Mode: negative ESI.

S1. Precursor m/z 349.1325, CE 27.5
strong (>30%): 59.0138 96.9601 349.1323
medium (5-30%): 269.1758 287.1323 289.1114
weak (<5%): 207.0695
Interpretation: Fragment formulas: 289.1114 C13H21O5S-, 269.1758 C15H25O4-, 96.9601 HO4S-, 59.0138 C2H3O2-. Ion formula probably C15H25O7S-.

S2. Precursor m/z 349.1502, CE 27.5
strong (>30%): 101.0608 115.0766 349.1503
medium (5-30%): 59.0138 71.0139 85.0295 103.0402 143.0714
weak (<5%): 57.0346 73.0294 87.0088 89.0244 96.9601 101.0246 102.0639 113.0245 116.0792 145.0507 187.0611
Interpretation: Main product ions: 115.0766 C6H11O2-, 103.0402 C4H7O3-, 101.0608 C5H9O2-, 85.0295 C4H5O2-. Composition C15H25O9-; not identified further. Likely class: Saccharolipids.

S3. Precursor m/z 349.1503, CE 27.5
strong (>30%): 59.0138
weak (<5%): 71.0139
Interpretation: Composition C15H25O9-; not identified further.

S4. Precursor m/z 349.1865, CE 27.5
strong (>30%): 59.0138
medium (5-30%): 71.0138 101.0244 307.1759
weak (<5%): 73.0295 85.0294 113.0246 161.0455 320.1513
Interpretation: Main product ions: 101.0244 C4H5O3-, 71.0138 C3H3O2-, 59.0138 C2H3O2-. Ion C16H29O8-, likely [M-H]- of C16H30O8; structure open. Likely class: Fatty Acyls.

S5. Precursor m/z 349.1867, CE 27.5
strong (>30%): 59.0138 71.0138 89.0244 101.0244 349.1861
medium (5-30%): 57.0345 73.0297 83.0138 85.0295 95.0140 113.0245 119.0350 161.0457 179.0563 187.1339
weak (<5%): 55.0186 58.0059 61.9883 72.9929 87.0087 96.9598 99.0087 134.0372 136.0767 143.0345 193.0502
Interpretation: Fragment formulas: 89.0244 C3H5O3-, 71.0138 C3H3O2-, 59.0138 C2H3O2-. Level 3: related to the [M-H]- ion of 2-(6-hydroxy-2,6-dimethylocta-2,7-dienoxy)-6-(hydroxymethyl)oxane-3,4,5-triol, C=CC(C)(O)CCC=C(C)COC1OC(CO)C(O)C(O)C1O, with +H2O (+18.0106 Da). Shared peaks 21, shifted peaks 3. That gives C16H29O8-. Most simply water added: a hydrated form, or a less dehydrated ion of the same compound, position undetermined. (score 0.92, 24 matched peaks).

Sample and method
Study organism: Melia azedarach
Instrument: Q Exactive
Project: Reference metabolome of Melia azedarach, several tissues, redundant spectra removed
